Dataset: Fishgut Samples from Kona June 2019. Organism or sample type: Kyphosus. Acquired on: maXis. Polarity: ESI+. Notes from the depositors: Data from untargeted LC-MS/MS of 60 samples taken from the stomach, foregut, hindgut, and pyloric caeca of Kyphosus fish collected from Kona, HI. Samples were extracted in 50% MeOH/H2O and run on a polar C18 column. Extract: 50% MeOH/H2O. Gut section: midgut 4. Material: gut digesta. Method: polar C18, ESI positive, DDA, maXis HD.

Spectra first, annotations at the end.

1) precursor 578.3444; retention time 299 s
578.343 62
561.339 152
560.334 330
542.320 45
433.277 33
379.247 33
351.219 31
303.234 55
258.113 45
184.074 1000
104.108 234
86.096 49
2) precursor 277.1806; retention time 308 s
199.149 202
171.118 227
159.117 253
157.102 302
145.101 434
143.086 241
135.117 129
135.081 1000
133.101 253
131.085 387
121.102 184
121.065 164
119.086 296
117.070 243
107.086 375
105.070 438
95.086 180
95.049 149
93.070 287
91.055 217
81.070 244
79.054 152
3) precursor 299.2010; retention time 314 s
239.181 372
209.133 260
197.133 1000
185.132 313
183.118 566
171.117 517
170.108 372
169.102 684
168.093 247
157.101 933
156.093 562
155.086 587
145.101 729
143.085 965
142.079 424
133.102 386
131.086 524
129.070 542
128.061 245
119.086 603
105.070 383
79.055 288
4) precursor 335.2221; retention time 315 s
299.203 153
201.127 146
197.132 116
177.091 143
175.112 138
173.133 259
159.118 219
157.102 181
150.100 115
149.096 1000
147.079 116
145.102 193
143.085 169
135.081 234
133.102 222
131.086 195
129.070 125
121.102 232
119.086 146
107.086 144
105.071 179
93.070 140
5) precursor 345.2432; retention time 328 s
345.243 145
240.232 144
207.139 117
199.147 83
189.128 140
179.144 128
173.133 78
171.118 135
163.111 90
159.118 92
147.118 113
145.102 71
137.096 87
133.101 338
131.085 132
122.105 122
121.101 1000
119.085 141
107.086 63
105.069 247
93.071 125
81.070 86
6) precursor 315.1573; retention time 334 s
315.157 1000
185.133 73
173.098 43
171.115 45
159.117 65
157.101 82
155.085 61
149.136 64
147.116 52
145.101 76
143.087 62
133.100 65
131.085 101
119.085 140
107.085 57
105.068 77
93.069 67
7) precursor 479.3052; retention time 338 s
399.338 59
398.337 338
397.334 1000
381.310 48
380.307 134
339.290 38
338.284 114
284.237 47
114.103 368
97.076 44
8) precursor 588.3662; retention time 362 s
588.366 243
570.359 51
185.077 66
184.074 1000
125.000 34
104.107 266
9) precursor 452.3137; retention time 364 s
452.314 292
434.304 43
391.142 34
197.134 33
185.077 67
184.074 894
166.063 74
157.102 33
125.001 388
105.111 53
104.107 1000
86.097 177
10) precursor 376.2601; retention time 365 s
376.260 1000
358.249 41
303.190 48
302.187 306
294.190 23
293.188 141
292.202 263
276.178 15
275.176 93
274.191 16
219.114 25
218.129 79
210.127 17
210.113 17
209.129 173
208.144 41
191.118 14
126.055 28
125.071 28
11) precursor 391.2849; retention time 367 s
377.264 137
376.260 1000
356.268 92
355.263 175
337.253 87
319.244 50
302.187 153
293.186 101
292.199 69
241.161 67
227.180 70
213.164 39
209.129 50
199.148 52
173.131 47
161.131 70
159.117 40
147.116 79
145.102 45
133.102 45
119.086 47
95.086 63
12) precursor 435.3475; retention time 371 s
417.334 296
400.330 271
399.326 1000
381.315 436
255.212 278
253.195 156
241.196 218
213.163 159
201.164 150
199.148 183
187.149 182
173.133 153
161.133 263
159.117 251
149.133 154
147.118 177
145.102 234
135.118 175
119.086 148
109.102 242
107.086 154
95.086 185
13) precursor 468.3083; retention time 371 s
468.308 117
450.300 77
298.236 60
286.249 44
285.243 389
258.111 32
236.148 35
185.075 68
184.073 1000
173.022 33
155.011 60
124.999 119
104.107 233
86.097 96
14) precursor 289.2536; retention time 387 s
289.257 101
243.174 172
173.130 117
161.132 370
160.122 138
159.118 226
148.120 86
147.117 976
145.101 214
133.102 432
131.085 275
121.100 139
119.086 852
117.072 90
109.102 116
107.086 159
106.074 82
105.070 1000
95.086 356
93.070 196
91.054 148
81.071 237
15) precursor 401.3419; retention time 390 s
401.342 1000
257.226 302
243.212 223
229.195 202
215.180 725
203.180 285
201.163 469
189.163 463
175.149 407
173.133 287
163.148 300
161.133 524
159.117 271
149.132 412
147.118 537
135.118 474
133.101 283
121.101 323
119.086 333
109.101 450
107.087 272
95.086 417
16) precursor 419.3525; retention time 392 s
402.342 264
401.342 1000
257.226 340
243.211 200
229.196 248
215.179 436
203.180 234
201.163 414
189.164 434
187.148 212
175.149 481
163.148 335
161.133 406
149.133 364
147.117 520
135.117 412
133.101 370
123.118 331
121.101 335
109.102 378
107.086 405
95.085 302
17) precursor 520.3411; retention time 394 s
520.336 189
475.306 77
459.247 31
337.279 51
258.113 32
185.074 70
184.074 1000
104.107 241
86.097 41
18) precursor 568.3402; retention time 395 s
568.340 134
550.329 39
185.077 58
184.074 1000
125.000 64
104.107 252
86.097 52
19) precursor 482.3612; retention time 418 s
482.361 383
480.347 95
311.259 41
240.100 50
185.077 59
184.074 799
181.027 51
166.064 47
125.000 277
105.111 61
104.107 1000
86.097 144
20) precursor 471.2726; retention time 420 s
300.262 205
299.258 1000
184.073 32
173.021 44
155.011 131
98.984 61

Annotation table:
1 (578.3444): C28H53NO9P+; most likely C28H52NO9P as [M+H]+. No structure assigned. Class: Glycerophospholipids.
Assigned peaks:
- 86.096: C5H12N+
- 104.108: C5H14NO+
- 184.074: C5H15NO4P+
- 258.113: C15H16NO3+
- 303.234: C20H31O2+
- 560.334: C28H51NO8P+ (loss of H2O)
- 578.343: precursor
2 (277.1806): Composition C17H25O3+; not identified further. (p = 1.00).
Assigned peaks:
- 79.054: C6H7+
- 81.070: C6H9+
- 91.055: C7H7+
- 93.070: C7H9+
- 95.049: C6H7O+
- 95.086: C7H11+
- 105.070: C8H9+
- 107.086: C8H11+
- 117.070: C9H9+
- 119.086: C9H11+
- 121.065: C8H9O+
- 121.102: C9H13+
- 131.085: C10H11+
- 133.101: C10H13+
- 135.081: C9H11O+
- 135.117: C10H15+
- 143.086: C11H11+
- 145.101: C11H13+
- 157.102: C12H13+
- 159.117: C12H15+
- 171.118: C13H15+
- 199.149: C15H19+ (loss of C2H6O3)
Possible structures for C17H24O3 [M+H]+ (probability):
- CC12CC34CCC5OC(=O)CCC5(C)C3C(CC1C4)O2 (0.18)
- CC#CCC(C)C(O)C=CC1C(C)CC2OC(=O)CC21 (0.06)
- something else (0.76)
3 (299.2010): Composition C20H27O2+; not identified further. (p = 1.00) May be an in-source fragment of 4.
Assigned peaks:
- 79.055: C6H7+
- 105.070: C8H9+
- 119.086: C9H11+
- 129.070: C10H9+
- 131.086: C10H11+
- 133.102: C10H13+
- 142.079: C11H10+•
- 143.085: C11H11+
- 145.101: C11H13+
- 155.086: C12H11+
- 157.101: C12H13+
- 168.093: C13H12+•
- 169.102: C13H13+
- 171.117: C13H15+
- 183.118: C14H15+
- 197.133: C15H17+
- 209.133: C16H17+ (loss of C4H10O2)
4 (335.2221): Composition C20H31O4+; not identified further.
Assigned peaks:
- 93.070: C7H9+
- 105.071: C8H9+
- 107.086: C8H11+
- 119.086: C9H11+
- 121.102: C9H13+
- 129.070: C10H9+
- 131.086: C10H11+
- 133.102: C10H13+
- 135.081: C9H11O+
- 145.102: C11H13+
- 149.096: C10H13O+
- 157.102: C12H13+
- 159.118: C12H15+
- 173.133: C13H17+
- 175.112: C12H15O+
- 177.091: C11H13O2+
- 201.127: C14H17O+
5 (345.2432): Composition C22H33O3+; not identified further.
Assigned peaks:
- 81.070: C6H9+
- 93.071: C7H9+
- 105.069: C8H9+
- 107.086: C8H11+
- 119.085: C9H11+
- 121.101: C9H13+
- 131.085: C10H11+
- 133.101: C10H13+
- 137.096: C9H13O+
- 145.102: C11H13+
- 147.118: C11H15+
- 159.118: C12H15+
- 171.118: C13H15+
- 173.133: C13H17+
- 179.144: C12H19O+
- 189.128: C13H17O+
- 207.139: C13H19O2+
- 345.243: precursor
6 (315.1573): Composition C17H24NaO4+; not identified further. (p = 0.91).
Assigned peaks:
- 119.085: C9H11+
- 131.085: C10H11+
- 143.087: C11H11+
- 145.101: C11H13+
- 147.116: C11H15+
- 155.085: C12H11+
- 159.117: C12H15+
- 185.133: C14H17+
- 315.157: precursor
7 (479.3052): No annotation.
8 (588.3662): Lipid PC 22:3 (C30H54NO8P, [M+H]+); chains and positions are not fixed. (p = 0.93).
Assigned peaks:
- 104.107: C5H14NO+
- 184.074: C5H15NO4P+
- 570.359: C30H53NO7P+ (loss of H2O)
- 588.366: precursor
9 (452.3137): Composition C22H47NO6P+; not identified further. (p = 1.00).
Assigned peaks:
- 86.097: C5H12N+
- 104.107: C5H14NO+
- 125.001: C2H6O4P+
- 166.063: C5H13NO3P+
- 184.074: C5H15NO4P+
- 434.304: C22H45NO5P+ (loss of H2O)
- 452.314: precursor
10 (376.2601): Composition C21H34N3O3+; not identified further. Class: Benzene and substituted derivatives.
Assigned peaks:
- 125.071: C6H9N2O+
- 126.055: C6H8NO2+
- 191.118: C11H15N2O+
- 208.144: C11H18N3O+
- 209.129: C11H17N2O2+
- 210.113: C11H16NO3+
- 218.129: C12H16N3O+
- 219.114: C12H15N2O2+
- 275.176: C16H23N2O2+
- 292.202: C16H26N3O2+ (loss of C5H8O)
- 293.188: C16H25N2O3+ (loss of C5H9N)
- 302.187: C17H24N3O2+ (loss of C4H10O)
- 358.249: C21H32N3O2+ (loss of H2O)
- 376.260: precursor
11 (391.2849): Composition C24H39O4+; not identified further. (p = 1.00).
Assigned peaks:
- 95.086: C7H11+
- 119.086: C9H11+
- 133.102: C10H13+
- 145.102: C11H13+
- 227.180: C17H23+
- 302.187: C19H26O3+•
- 319.244: C24H31+ (loss of H8O4)
- 337.253: C24H33O+ (loss of 3 H2O)
- 355.263: C24H35O2+ (loss of 2 H2O)
- 376.260: C23H36O4+•
Possible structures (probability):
- Apocholic acid, CC(CCC(=O)O)C1CCC2=C3CCC4CC(O)CCC4(C)C3CC(O)C21C as [M+H]+ (0.28)
- Muricholic acid, CC(CCC(=O)O)C1CCC2C3C(O)C(O)C4CC(O)CCC4(C)C3CCC12C as [M+H-H2O]+ (0.04)
- CC(CCC(=O)O)C1CCC2C3CC(=O)C4CC(O)CCC4(C)C3CCC12C as [M+H]+ (0.03)
- something else (0.65)
12 (435.3475): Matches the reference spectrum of Latimerol. Formula C27H48O5, ion [M+H-H2O]+, structure CC(CCCC(CO)CO)C1CCC2C3C(O)CC4CC(O)CCC4(C)C3CC(O)C12C. The spectrum does not separate it from 5beta-Bufol (CC(CCCC(C)(O)CO)C1CCC2C3C(O)CC4CC(O)CCC4(C)C3CC(O)C12C). (Lipids and lipid-like molecules > Steroids and steroid derivatives).
Assigned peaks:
- 95.086: C7H11+
- 107.086: C8H11+
- 109.102: C8H13+
- 119.086: C9H11+
- 135.118: C10H15+
- 145.102: C11H13+
- 147.118: C11H15+
- 149.133: C11H17+
- 159.117: C12H15+
- 161.133: C12H17+
- 173.133: C13H17+
- 187.149: C14H19+
- 199.148: C15H19+
- 201.164: C15H21+
- 381.315: C27H41O+ (loss of 3 H2O)
- 399.326: C27H43O2+ (loss of 2 H2O)
13 (468.3083): Fragments are those of a lysophosphatidylcholine. Mass fits LPC 14:0, C22H46NO7P, as [M+H]+.
Assigned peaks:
- 86.097: C5H12N+
- 104.107: C5H14NO+
- 124.999: C2H6O4P+
- 155.011: C3H8O5P+
- 184.073: C5H15NO4P+
- 285.243: C17H33O3+
- 450.300: C22H45NO6P+ (loss of H2O)
- 468.308: precursor
14 (289.2536): Composition C20H33O+; not identified further. Class: Prenol lipids. (p = 1.00).
Assigned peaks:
- 81.071: C6H9+
- 91.054: C7H7+
- 93.070: C7H9+
- 95.086: C7H11+
- 105.070: C8H9+
- 107.086: C8H11+
- 109.102: C8H13+
- 119.086: C9H11+
- 131.085: C10H11+
- 133.102: C10H13+
- 145.101: C11H13+
- 147.117: C11H15+
- 159.118: C12H15+
- 161.132: C12H17+
- 289.257: precursor
Possible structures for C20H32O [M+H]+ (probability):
- Ethylestrenol, CCC1(O)CCC2C3CCC4=CCCCC4C3CCC21C (0.11)
- something else (0.89)
15 (401.3419): Composition C27H45O2+; not identified further. Class: Steroids and steroid derivatives. Possibly an in-source product of 16.
Assigned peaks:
- 95.086: C7H11+
- 107.087: C8H11+
- 109.101: C8H13+
- 119.086: C9H11+
- 121.101: C9H13+
- 133.101: C10H13+
- 135.118: C10H15+
- 147.118: C11H15+
- 149.132: C11H17+
- 159.117: C12H15+
- 161.133: C12H17+
- 163.148: C12H19+
- 173.133: C13H17+
- 175.149: C13H19+
- 189.163: C14H21+
- 203.180: C15H23+
- 215.180: C16H23+
- 229.195: C17H25+
- 243.212: C18H27+
- 257.226: C19H29+
- 401.342: precursor
16 (419.3525): Level 3: related to the [M+H-H2O]+ ion of 5beta-Cholestane-3alpha,7alpha,26-triol, CC(CO)CCCC(C)C1CCC2C3C(O)CC4CC(O)CCC4(C)C3CCC12C, with +O (+15.9949 Da). (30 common, 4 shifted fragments) Ion formula C27H47O3+. Probably an extra oxygen (hydroxylated or oxidized form); the site is not known. The formula is firmer than the structure.
Assigned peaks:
- 95.085: C7H11+
- 107.086: C8H11+
- 109.102: C8H13+
- 121.101: C9H13+
- 123.118: C9H15+
- 133.101: C10H13+
- 135.117: C10H15+
- 147.117: C11H15+
- 149.133: C11H17+
- 161.133: C12H17+
- 163.148: C12H19+
- 175.149: C13H19+
- 187.148: C14H19+
- 189.164: C14H21+
- 203.180: C15H23+
- 215.179: C16H23+
- 229.196: C17H25+
- 243.211: C18H27+
- 401.342: C27H45O2+ (loss of H2O)
17 (520.3411): Lipid: LPC 18:2 (C26H50NO7P, [M+H]+).
Assigned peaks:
- 86.097: C5H12N+
- 104.107: C5H14NO+
- 184.074: C5H15NO4P+
- 520.336: precursor
18 (568.3402): [M+H]+ of LPC 22:6, C30H50NO7P (rule-based lipid annotation).
Assigned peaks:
- 86.097: C5H12N+
- 104.107: C5H14NO+
- 125.000: C2H6O4P+
- 184.074: C5H15NO4P+
- 568.340: precursor
19 (482.3612): LPC O-16:0, C24H52NO6P, [M+H]+ (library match).
Assigned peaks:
- 86.097: C5H12N+
- 104.107: C5H14NO+
- 125.000: C2H6O4P+
- 166.064: C5H13NO3P+
- 184.074: C5H15NO4P+
- 482.361: precursor
20 (471.2726): Lipid LPG 15:0 (C21H43O9P, [M+H]+); chains and positions are not fixed.
Assigned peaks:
- 98.984: H4O4P+
- 155.011: C3H8O5P+
- 173.021: C3H10O6P+
- 299.258: C18H35O3+
